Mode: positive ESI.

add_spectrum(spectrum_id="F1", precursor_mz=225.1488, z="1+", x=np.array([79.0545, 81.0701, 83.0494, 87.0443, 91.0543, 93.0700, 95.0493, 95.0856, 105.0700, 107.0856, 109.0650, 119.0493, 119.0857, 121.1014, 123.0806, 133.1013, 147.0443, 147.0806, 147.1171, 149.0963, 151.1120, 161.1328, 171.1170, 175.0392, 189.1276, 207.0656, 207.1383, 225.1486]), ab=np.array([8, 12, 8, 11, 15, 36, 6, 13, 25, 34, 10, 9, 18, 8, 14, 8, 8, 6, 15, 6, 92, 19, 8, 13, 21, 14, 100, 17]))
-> Ion C13H21O3+, likely [M+H]+ of C13H20O3; structure open. Elutes at 8.5 min.
Peak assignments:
79.0545 C6H7+
81.0701 C6H9+
83.0494 C5H7O+
87.0443 C4H7O2+
91.0543 C7H7+
93.0700 C7H9+
95.0493 C6H7O+
95.0856 C7H11+
105.0700 C8H9+
107.0856 C8H11+
109.0650 C7H9O+
119.0493 C8H7O+
119.0857 C9H11+
123.0806 C8H11O+
133.1013 C10H13+ (loss of C3H8O3)
147.0806 C10H11O+ (loss of C3H10O2)
147.1171 C11H15+ (loss of C2H6O3)
149.0963 C10H13O+ (loss of C3H8O2)
151.1120 C10H15O+ (loss of C3H6O2)
161.1328 C12H17+ (loss of CH2O2 + H2O)
171.1170 C13H15+ (loss of 3 H2O)
189.1276 C13H17O+ (loss of 2 H2O)
207.1383 C13H19O2+ (loss of H2O)
225.1486 C13H21O3+ precursor

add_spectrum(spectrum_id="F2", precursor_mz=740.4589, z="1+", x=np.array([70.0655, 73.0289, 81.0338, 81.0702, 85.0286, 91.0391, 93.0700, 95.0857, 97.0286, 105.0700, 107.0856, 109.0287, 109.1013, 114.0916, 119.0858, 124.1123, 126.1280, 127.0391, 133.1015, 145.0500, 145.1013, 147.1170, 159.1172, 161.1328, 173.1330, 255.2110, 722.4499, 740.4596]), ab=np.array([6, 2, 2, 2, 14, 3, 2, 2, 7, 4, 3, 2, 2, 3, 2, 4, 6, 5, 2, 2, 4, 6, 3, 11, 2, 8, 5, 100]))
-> Ion C39H66NO12+, likely [M+H]+ of C39H65NO12; structure open. Likely class: Steroids and steroid derivatives. Elutes at 8.6 min.
Peak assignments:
70.0655 C4H8N+
73.0289 C3H5O2+
81.0338 C5H5O+
81.0702 C6H9+
85.0286 C4H5O2+
91.0391 C3H7O3+
93.0700 C7H9+
95.0857 C7H11+
97.0286 C5H5O2+
105.0700 C8H9+
107.0856 C8H11+
109.0287 C6H5O2+
109.1013 C8H13+
114.0916 C6H12NO+
119.0858 C9H11+
124.1123 C8H14N+
126.1280 C8H16N+
127.0391 C6H7O3+
133.1015 C10H13+
145.0500 C6H9O4+
145.1013 C11H13+
147.1170 C11H15+
159.1172 C12H15+
161.1328 C12H17+
173.1330 C13H17+
255.2110 C19H27+
722.4499 C39H64NO11+ (loss of H2O)
740.4596 C39H66NO12+ precursor
Possible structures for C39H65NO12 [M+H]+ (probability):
gamma-Tomatine, CC1CCC2(NC1)OC1CC3C4CCC5CC(OC6OC(CO)C(OC7OC(CO)C(O)C(O)C7O)C(O)C6O)CCC5(C)C4CCC3(C)C1C2C, p=30%
CC1CCC2(NC1)OC1CC3C4CCC5CC(OC6OC(CO)C(O)C(O)C6OC6OC(CO)C(O)C(O)C6O)CCC5(C)C4CCC3(C)C1C2C (in silico), p=3%
not listed, p=67%

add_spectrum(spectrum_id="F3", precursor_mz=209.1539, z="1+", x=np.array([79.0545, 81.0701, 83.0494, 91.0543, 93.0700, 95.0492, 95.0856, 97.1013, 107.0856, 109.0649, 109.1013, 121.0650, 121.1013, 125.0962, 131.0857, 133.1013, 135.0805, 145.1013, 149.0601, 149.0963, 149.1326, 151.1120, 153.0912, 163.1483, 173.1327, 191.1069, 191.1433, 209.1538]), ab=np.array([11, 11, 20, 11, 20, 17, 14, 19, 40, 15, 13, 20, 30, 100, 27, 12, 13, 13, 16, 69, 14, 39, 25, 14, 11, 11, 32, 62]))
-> Composition C13H21O2+; not identified further. Elutes at 8.2 min.
Peak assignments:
79.0545 C6H7+
81.0701 C6H9+
83.0494 C5H7O+
91.0543 C7H7+
93.0700 C7H9+
95.0492 C6H7O+
95.0856 C7H11+
97.1013 C7H13+
107.0856 C8H11+
109.0649 C7H9O+
109.1013 C8H13+
121.0650 C8H9O+ (loss of C5H12O)
125.0962 C8H13O+ (loss of C5H8O)
131.0857 C10H11+ (loss of C3H10O2)
133.1013 C10H13+ (loss of C3H8O2)
135.0805 C9H11O+ (loss of C4H10O)
145.1013 C11H13+ (loss of C2H8O2)
149.0963 C10H13O+ (loss of C3H8O)
149.1326 C11H17+ (loss of C2H4O2)
151.1120 C10H15O+ (loss of C3H6O)
153.0912 C9H13O2+ (loss of C4H8)
163.1483 C12H19+ (loss of CH2O2)
173.1327 C13H17+ (loss of 2 H2O)
191.1433 C13H19O+ (loss of H2O)
209.1538 C13H21O2+ precursor

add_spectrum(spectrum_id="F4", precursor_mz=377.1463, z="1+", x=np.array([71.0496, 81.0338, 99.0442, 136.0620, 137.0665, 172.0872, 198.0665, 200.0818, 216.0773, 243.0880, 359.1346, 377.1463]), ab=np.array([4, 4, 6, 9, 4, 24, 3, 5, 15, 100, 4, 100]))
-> Neutral formula C17H20N4O6 ([M+H]+); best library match Riboflavin, SMILES Cc1cc2nc3c(O)nc(=O)nc-3n(CC(O)C(O)C(O)CO)c2cc1C. Elutes at 8.2 min.
Peak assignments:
71.0496 C4H7O+
81.0338 C5H5O+
99.0442 C5H7O2+
172.0872 C10H10N3+
198.0665 C11H8N3O+
200.0818 C11H10N3O+
216.0773 C11H10N3O2+
243.0880 C12H11N4O2+
359.1346 C17H19N4O5+ (loss of H2O)
377.1463 C17H21N4O6+ precursor

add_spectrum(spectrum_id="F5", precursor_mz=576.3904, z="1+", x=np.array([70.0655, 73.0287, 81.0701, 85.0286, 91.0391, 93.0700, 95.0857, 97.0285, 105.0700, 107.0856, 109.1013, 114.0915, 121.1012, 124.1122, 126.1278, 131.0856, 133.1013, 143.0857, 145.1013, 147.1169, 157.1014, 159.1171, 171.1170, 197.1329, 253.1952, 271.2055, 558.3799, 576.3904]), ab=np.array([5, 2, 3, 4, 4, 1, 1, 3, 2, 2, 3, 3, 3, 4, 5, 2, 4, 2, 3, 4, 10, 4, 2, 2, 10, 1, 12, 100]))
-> Composition C33H54NO7+; not identified further. Elutes at 8.5 min.
Peak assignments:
70.0655 C4H8N+
73.0287 C3H5O2+
81.0701 C6H9+
85.0286 C4H5O2+
91.0391 C3H7O3+
93.0700 C7H9+
95.0857 C7H11+
97.0285 C5H5O2+
105.0700 C8H9+
107.0856 C8H11+
109.1013 C8H13+
114.0915 C6H12NO+
124.1122 C8H14N+
126.1278 C8H16N+
131.0856 C10H11+
133.1013 C10H13+
143.0857 C11H11+
145.1013 C11H13+
147.1169 C11H15+
157.1014 C12H13+
159.1171 C12H15+
171.1170 C13H15+
197.1329 C15H17+
253.1952 C19H25+
271.2055 C19H27O+
558.3799 C33H52NO6+ (loss of H2O)
576.3904 C33H54NO7+ precursor

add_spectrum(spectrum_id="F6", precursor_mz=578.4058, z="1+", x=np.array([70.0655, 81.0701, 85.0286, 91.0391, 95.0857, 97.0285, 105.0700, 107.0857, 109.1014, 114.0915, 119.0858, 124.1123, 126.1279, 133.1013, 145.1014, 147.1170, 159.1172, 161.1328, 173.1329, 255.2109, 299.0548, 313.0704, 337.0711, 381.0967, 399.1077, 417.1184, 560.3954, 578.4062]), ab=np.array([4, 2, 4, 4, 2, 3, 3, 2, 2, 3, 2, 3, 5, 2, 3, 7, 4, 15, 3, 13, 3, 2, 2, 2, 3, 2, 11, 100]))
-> Composition C33H56NO7+; not identified further. Elutes at 8.6 min.
Peak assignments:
70.0655 C4H8N+
81.0701 C6H9+
85.0286 C4H5O2+
91.0391 C3H7O3+
95.0857 C7H11+
97.0285 C5H5O2+
105.0700 C8H9+
107.0857 C8H11+
109.1014 C8H13+
114.0915 C6H12NO+
119.0858 C9H11+
124.1123 C8H14N+
126.1279 C8H16N+
133.1013 C10H13+
145.1014 C11H13+
147.1170 C11H15+
159.1172 C12H15+
161.1328 C12H17+
173.1329 C13H17+
255.2109 C19H27+
560.3954 C33H54NO6+ (loss of H2O)
578.4062 C33H56NO7+ precursor

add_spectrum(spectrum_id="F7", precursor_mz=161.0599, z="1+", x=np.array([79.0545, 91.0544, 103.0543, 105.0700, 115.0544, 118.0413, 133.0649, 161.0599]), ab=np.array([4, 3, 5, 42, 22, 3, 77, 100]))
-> Composition C10H9O2+; not identified further. Elutes at 8.4 min.
Peak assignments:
79.0545 C6H7+ (loss of C4H2O2)
103.0543 C8H7+ (loss of C2H2O2)
105.0700 C8H9+ (loss of C2O2)
115.0544 C9H7+ (loss of CH2O2)
133.0649 C9H9O+ (loss of CO)
161.0599 C10H9O2+ precursor

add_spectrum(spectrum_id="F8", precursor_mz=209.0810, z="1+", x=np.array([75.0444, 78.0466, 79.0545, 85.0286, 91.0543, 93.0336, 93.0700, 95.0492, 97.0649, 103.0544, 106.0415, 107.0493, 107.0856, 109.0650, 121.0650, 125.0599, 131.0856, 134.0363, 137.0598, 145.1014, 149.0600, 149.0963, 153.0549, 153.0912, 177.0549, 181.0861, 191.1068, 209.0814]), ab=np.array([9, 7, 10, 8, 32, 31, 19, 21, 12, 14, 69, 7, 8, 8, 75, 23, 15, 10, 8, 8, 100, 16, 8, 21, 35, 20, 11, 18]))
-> Composition C11H13O4+; not identified further. Elutes at 8.5 min.
Peak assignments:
75.0444 C3H7O2+
79.0545 C6H7+
85.0286 C4H5O2+
91.0543 C7H7+
93.0336 C6H5O+
93.0700 C7H9+
95.0492 C6H7O+
97.0649 C6H9O+
103.0544 C8H7+
106.0415 C7H6O+•
107.0493 C7H7O+
107.0856 C8H11+
109.0650 C7H9O+
121.0650 C8H9O+ (loss of C3H4O3)
125.0599 C7H9O2+ (loss of C4H4O2)
131.0856 C10H11+ (loss of CH2O4)
134.0363 C8H6O2+•
137.0598 C8H9O2+ (loss of C3H4O2)
149.0600 C9H9O2+ (loss of C2H4O2)
153.0549 C8H9O3+ (loss of C3H4O)
153.0912 C9H13O2+ (loss of C2O2)
177.0549 C10H9O3+ (loss of CH4O)
181.0861 C10H13O3+ (loss of CO)
209.0814 C11H13O4+ precursor

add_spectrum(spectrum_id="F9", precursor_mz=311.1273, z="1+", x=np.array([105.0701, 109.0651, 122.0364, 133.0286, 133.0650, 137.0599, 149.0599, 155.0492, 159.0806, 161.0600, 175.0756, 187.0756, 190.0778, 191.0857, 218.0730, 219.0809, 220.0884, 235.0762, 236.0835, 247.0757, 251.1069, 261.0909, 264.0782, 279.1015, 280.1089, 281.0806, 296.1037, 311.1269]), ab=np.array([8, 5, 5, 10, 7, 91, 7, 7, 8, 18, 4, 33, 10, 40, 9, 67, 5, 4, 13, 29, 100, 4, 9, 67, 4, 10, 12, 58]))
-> Composition C19H19O4+; not identified further. Elutes at 8.3 min.
Peak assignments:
105.0701 C8H9+
109.0651 C7H9O+
133.0286 C8H5O2+
133.0650 C9H9O+
137.0599 C8H9O2+
149.0599 C9H9O2+
155.0492 C11H7O+
159.0806 C11H11O+
161.0600 C10H9O2+
187.0756 C12H11O2+
190.0778 C15H10+•
191.0857 C15H11+
219.0809 C16H11O+ (loss of C3H8O3)
235.0762 C16H11O2+ (loss of C3H8O2)
236.0835 C16H12O2+•
247.0757 C17H11O2+ (loss of C2H8O2)
251.1069 C17H15O2+ (loss of C2H4O2)
261.0909 C18H13O2+ (loss of CH6O2)
279.1015 C18H15O3+ (loss of CH4O)
281.0806 C17H13O4+ (loss of C2H6)
296.1037 C18H16O4+•
311.1269 C19H19O4+ precursor

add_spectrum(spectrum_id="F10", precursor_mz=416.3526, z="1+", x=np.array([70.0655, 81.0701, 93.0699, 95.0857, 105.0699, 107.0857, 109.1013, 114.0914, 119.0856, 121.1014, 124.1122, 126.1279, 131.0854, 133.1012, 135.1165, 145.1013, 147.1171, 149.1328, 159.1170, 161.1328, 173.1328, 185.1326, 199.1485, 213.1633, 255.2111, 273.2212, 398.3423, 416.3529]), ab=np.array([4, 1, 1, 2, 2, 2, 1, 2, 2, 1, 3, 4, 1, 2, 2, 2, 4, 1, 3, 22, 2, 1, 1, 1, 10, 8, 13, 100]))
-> Neutral formula C27H45NO2 ([M+H]+); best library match Tomatidine, SMILES CC1CCC2(NC1)OC1CC3C4CCC5CC(O)CCC5(C)C4CCC3(C)C1C2C. Elutes at 8.6 min.
Peak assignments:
70.0655 C4H8N+
81.0701 C6H9+
93.0699 C7H9+
95.0857 C7H11+
105.0699 C8H9+
107.0857 C8H11+
109.1013 C8H13+
114.0914 C6H12NO+
119.0856 C9H11+
124.1122 C8H14N+
126.1279 C8H16N+
131.0854 C10H11+
133.1012 C10H13+
135.1165 C10H15+
145.1013 C11H13+
147.1171 C11H15+
149.1328 C11H17+
159.1170 C12H15+
161.1328 C12H17+
173.1328 C13H17+
185.1326 C14H17+
199.1485 C15H19+
213.1633 C16H21+
255.2111 C19H27+
273.2212 C19H29O+
398.3423 C27H44NO+ (loss of H2O)
416.3529 C27H46NO2+ precursor

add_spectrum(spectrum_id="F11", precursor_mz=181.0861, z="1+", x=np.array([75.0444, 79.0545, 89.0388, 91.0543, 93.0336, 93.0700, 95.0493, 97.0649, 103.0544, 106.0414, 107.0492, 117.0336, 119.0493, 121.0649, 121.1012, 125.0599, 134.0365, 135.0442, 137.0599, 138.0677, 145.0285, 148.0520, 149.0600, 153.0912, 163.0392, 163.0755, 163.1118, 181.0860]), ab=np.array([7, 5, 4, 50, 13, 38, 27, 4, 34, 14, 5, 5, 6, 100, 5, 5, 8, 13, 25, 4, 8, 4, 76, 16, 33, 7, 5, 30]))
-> Composition C10H13O3+; not identified further. Elutes at 8.4 min.
Peak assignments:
75.0444 C3H7O2+
79.0545 C6H7+
89.0388 C7H5+ (loss of C3H8O3)
91.0543 C7H7+ (loss of C3H6O3)
93.0336 C6H5O+ (loss of C4H8O2)
93.0700 C7H9+ (loss of C3H4O3)
95.0493 C6H7O+ (loss of C4H6O2)
97.0649 C6H9O+ (loss of C4H4O2)
103.0544 C8H7+ (loss of C2H6O3)
106.0414 C7H6O+•
107.0492 C7H7O+ (loss of C3H6O2)
117.0336 C8H5O+ (loss of C2H8O2)
119.0493 C8H7O+ (loss of C2H6O2)
121.0649 C8H9O+ (loss of C2H4O2)
125.0599 C7H9O2+ (loss of C3H4O)
135.0442 C8H7O2+ (loss of C2H6O)
137.0599 C8H9O2+ (loss of C2H4O)
149.0600 C9H9O2+ (loss of CH4O)
153.0912 C9H13O2+ (loss of CO)
163.0755 C10H11O2+ (loss of H2O)
181.0860 C10H13O3+ precursor

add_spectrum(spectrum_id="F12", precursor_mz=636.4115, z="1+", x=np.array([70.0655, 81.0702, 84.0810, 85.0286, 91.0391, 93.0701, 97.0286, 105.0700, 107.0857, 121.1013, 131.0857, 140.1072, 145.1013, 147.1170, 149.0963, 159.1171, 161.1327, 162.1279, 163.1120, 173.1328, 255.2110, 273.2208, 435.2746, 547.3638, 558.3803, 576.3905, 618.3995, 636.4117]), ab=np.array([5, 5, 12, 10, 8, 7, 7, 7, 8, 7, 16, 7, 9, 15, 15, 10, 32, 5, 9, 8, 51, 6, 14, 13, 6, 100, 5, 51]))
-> Ion C35H58NO9+, likely [M+H]+ of C35H57NO9; structure open. Likely class: Steroids and steroid derivatives. Elutes at 8.6 min.
Peak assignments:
70.0655 C4H8N+
81.0702 C6H9+
84.0810 C5H10N+
85.0286 C4H5O2+
91.0391 C3H7O3+
93.0701 C7H9+
97.0286 C5H5O2+
105.0700 C8H9+
107.0857 C8H11+
131.0857 C10H11+
140.1072 C8H14NO+
145.1013 C11H13+
147.1170 C11H15+
149.0963 C10H13O+
159.1171 C12H15+
161.1327 C12H17+
162.1279 C11H16N+
163.1120 C11H15O+
173.1328 C13H17+
255.2110 C19H27+
273.2208 C19H29O+
435.2746 C25H39O6+
547.3638 C32H51O7+ (loss of C3H7NO2)
558.3803 C33H52NO6+ (loss of C2H6O3)
576.3905 C33H54NO7+ (loss of C2H4O2)
618.3995 C35H56NO8+ (loss of H2O)
636.4117 C35H58NO9+ precursor
Possible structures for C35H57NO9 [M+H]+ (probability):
CC(=O)OC1CC(C)CNC12OC1CC3C4CCC5CC(OC6OC(CO)C(O)C(O)C6O)CCC5(C)C4CCC3(C)C1C2C (in silico), p=18%
not listed, p=82%

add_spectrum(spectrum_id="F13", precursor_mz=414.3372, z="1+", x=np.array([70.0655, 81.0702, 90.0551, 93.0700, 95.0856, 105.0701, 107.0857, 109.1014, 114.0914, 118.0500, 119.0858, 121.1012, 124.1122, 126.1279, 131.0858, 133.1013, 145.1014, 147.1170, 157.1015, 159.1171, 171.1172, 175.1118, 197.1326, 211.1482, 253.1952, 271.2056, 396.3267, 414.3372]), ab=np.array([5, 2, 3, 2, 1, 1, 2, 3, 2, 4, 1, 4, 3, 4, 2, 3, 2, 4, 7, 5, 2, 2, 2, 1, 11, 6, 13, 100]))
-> [M+H]+, C27H43NO2, CC1CCC2(NC1)OC1CC3C4CC=C5CC(O)CCC5(C)C4CCC3(C)C1C2C, Solasodine [level 2]. Elutes at 8.5 min.
Peak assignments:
70.0655 C4H8N+
81.0702 C6H9+
93.0700 C7H9+
95.0856 C7H11+
105.0701 C8H9+
107.0857 C8H11+
109.1014 C8H13+
114.0914 C6H12NO+
119.0858 C9H11+
124.1122 C8H14N+
126.1279 C8H16N+
131.0858 C10H11+
133.1013 C10H13+
145.1014 C11H13+
147.1170 C11H15+
157.1015 C12H13+
159.1171 C12H15+
171.1172 C13H15+
175.1118 C12H15O+
197.1326 C15H17+
211.1482 C16H19+
253.1952 C19H25+
271.2056 C19H27O+
396.3267 C27H42NO+ (loss of H2O)
414.3372 C27H44NO2+ precursor

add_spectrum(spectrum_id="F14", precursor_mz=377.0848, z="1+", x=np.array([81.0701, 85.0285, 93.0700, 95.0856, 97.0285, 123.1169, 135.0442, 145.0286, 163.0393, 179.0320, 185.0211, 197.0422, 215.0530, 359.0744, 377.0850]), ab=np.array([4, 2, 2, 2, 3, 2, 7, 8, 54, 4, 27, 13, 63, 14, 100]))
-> [M+Na]+, C16H18O9, C1C(O)C(O)C(OC(=O)C=Cc2ccc(O)c(O)c2)CC1(O)C(=O)O, Chlorogenic Acid [level 2]. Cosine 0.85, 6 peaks. Elutes at 8.6 min.
Peak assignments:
163.0393 C9H7O3+ caffeoyl acylium
179.0320 C7H8NaO4+
185.0211 C9H6NaO3+
197.0422 C7H10NaO5+
215.0530 C7H12NaO6+
359.0744 C16H16NaO8+ (loss of H2O)
377.0850 C16H18NaO9+ precursor

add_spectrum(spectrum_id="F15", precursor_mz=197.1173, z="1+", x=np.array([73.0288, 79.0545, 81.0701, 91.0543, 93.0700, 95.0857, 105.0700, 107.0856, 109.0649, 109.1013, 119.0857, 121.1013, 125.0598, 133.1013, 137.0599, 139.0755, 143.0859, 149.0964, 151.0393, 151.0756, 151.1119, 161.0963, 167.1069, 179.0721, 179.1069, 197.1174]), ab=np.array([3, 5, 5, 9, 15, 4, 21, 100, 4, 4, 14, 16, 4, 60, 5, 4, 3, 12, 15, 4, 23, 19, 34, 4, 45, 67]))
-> Formula C11H16O3, ion [M+H]+. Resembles Loliolide (CC1(C)CC(O)CC2(C)OC(=O)C=C12) but not peak for peak; possibly an isomer. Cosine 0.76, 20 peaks. Elutes at 8.4 min.
Peak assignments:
79.0545 C6H7+
81.0701 C6H9+
91.0543 C7H7+
93.0700 C7H9+
95.0857 C7H11+
105.0700 C8H9+ (loss of C3H8O3)
107.0856 C8H11+ (loss of C3H6O3)
109.0649 C7H9O+ (loss of C4H8O2)
109.1013 C8H13+ (loss of C3H4O3)
119.0857 C9H11+ (loss of C2H6O3)
133.1013 C10H13+ (loss of CH2O2 + H2O)
137.0599 C8H9O2+ (loss of C3H8O)
143.0859 C11H11+ (loss of 3 H2O)
151.0756 C9H11O2+ (loss of C2H6O)
151.1119 C10H15O+ (loss of CH2O2)
161.0963 C11H13O+ (loss of 2 H2O)
179.1069 C11H15O2+ (loss of H2O)
197.1174 C11H17O3+ precursor

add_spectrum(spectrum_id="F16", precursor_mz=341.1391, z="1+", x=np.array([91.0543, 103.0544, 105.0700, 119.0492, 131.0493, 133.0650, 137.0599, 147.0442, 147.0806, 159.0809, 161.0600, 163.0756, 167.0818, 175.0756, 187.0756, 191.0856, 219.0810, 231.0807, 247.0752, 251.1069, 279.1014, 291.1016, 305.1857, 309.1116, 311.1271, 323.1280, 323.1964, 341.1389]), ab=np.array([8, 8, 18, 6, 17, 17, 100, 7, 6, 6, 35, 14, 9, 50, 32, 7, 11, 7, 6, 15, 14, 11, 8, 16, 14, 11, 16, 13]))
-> Composition C20H21O5+; not identified further. Elutes at 8.3 min.
Peak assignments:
91.0543 C7H7+
103.0544 C8H7+
105.0700 C8H9+
119.0492 C8H7O+
131.0493 C9H7O+
133.0650 C9H9O+
137.0599 C8H9O2+
147.0442 C9H7O2+
147.0806 C10H11O+
159.0809 C11H11O+
161.0600 C10H9O2+
163.0756 C10H11O2+
175.0756 C11H11O2+
187.0756 C12H11O2+
191.0856 C15H11+
219.0810 C16H11O+
231.0807 C17H11O+
247.0752 C17H11O2+ (loss of C3H10O3)
251.1069 C17H15O2+ (loss of C3H6O3)
279.1014 C18H15O3+ (loss of C2H6O2)
291.1016 C19H15O3+ (loss of CH6O2)
309.1116 C19H17O4+ (loss of CH4O)
311.1271 C19H19O4+ (loss of CH2O)
323.1280 C20H19O4+ (loss of H2O)
341.1389 C20H21O5+ precursor

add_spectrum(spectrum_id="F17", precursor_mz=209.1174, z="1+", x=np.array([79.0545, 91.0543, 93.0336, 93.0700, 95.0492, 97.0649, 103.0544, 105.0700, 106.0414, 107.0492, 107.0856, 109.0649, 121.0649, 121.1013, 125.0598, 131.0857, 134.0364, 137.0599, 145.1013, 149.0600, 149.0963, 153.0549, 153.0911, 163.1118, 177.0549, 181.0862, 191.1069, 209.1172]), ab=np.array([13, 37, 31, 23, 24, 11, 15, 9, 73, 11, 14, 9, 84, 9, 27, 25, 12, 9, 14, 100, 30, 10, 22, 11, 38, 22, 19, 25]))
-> Composition C12H17O3+; not identified further. May be an in-source fragment. Elutes at 8.5 min.
Peak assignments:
79.0545 C6H7+
91.0543 C7H7+
93.0336 C6H5O+
93.0700 C7H9+
95.0492 C6H7O+
97.0649 C6H9O+
103.0544 C8H7+
105.0700 C8H9+
106.0414 C7H6O+•
107.0492 C7H7O+
107.0856 C8H11+
109.0649 C7H9O+
121.0649 C8H9O+ (loss of C4H8O2)
125.0598 C7H9O2+ (loss of C5H8O)
131.0857 C10H11+ (loss of C2H6O3)
134.0364 C8H6O2+•
137.0599 C8H9O2+ (loss of C4H8O)
145.1013 C11H13+ (loss of CH2O2 + H2O)
149.0600 C9H9O2+ (loss of C3H8O)
149.0963 C10H13O+ (loss of C2H4O2)
153.0549 C8H9O3+ (loss of C4H8)
153.0911 C9H13O2+ (loss of C3H4O)
163.1118 C11H15O+ (loss of CH2O2)
181.0862 C10H13O3+ (loss of C2H4)
191.1069 C12H15O2+ (loss of H2O)
209.1172 C12H17O3+ precursor

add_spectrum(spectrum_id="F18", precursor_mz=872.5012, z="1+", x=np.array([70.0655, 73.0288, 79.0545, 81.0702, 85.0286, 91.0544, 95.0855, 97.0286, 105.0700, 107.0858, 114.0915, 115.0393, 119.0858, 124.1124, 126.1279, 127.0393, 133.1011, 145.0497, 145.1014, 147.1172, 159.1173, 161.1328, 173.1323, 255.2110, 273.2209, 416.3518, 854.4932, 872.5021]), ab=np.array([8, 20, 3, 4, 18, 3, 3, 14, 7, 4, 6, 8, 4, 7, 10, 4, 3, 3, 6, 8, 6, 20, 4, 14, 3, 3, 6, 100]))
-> Ion C44H74NO16+, likely [M+H]+ of C44H73NO16; structure open. Elutes at 8.6 min.
Peak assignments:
70.0655 C4H8N+
73.0288 C3H5O2+
79.0545 C6H7+
81.0702 C6H9+
85.0286 C4H5O2+
91.0544 C7H7+
95.0855 C7H11+
97.0286 C5H5O2+
105.0700 C8H9+
107.0858 C8H11+
114.0915 C6H12NO+
115.0393 C5H7O3+
119.0858 C9H11+
124.1124 C8H14N+
126.1279 C8H16N+
127.0393 C6H7O3+
133.1011 C10H13+
145.0497 C6H9O4+
145.1014 C11H13+
147.1172 C11H15+
159.1173 C12H15+
161.1328 C12H17+
173.1323 C13H17+
255.2110 C19H27+
273.2209 C19H29O+
416.3518 C27H46NO2+
854.4932 C44H72NO15+ (loss of H2O)
872.5021 C44H74NO16+ precursor
Possible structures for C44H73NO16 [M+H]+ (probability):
CC1CCC2(NC1)OC1CC3C4CCC5CC(OC6OC(CO)C(OC7OC(CO)C(O)C(OC8OCC(O)C(O)C8O)C7O)C(O)C6O)CCC5(C)C4CCC3(C)C1C2C, p=9%
CC1CCC2(NC1)OC1CC3C4CCC5CC(OC6OC(CO)C(OC7OC(CO)C(O)C(O)C7OC7OCC(O)C(O)C7O)C(O)C6O)CCC5(C)C4CCC3(C)C1C2C, p=5%
CC1CCC2(NC1)OC1CC3C4CCC5CC(OC6OC(CO)C(O)C(OC7OCC(O)C(O)C7O)C6OC6OC(CO)C(O)C(O)C6O)CCC5(C)C4CCC3(C)C1C2C (in silico), p=3%
not listed, p=83%

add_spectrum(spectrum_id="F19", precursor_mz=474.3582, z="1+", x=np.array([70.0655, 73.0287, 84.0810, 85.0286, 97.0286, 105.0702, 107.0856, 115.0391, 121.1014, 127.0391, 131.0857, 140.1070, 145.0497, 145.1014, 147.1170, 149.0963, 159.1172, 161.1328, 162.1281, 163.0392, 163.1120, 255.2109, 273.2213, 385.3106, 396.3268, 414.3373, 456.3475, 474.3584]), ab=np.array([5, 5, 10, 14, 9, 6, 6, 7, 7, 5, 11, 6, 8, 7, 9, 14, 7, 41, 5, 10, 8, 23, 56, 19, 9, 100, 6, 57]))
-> Composition C29H48NO4+; not identified further. Elutes at 8.6 min.
Peak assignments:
70.0655 C4H8N+
73.0287 C3H5O2+
84.0810 C5H10N+
85.0286 C4H5O2+
97.0286 C5H5O2+
105.0702 C8H9+
107.0856 C8H11+
115.0391 C5H7O3+
127.0391 C6H7O3+
131.0857 C10H11+
140.1070 C8H14NO+
145.0497 C6H9O4+
145.1014 C11H13+
147.1170 C11H15+
149.0963 C10H13O+
159.1172 C12H15+
161.1328 C12H17+
162.1281 C11H16N+
163.0392 C9H7O3+
163.1120 C11H15O+
255.2109 C19H27+
273.2213 C19H29O+
385.3106 C26H41O2+ (loss of C3H7NO2)
396.3268 C27H42NO+ (loss of C2H6O3)
414.3373 C27H44NO2+ (loss of C2H4O2)
456.3475 C29H46NO3+ (loss of H2O)
474.3584 C29H48NO4+ precursor

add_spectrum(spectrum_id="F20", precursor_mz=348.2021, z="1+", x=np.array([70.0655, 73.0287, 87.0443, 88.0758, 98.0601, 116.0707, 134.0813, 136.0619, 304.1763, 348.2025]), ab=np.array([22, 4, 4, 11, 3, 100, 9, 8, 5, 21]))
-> Tentative composition C16H30NO7+. Elutes at 8.3 min.
Peak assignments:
70.0655 C4H8N+
87.0443 C4H7O2+
88.0758 C4H10NO+
116.0707 C5H10NO2+
134.0813 C5H12NO3+
304.1763 C14H26NO6+ (loss of C2H4O)
348.2025 C16H30NO7+ precursor

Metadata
Species named by the depositors: Solanum lycopersicum
Instrument: Q Exactive
Extract: methanol-water (1:1)
Method: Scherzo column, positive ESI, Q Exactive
Dataset: Tomato Endophyte Positive Mode
MassIVE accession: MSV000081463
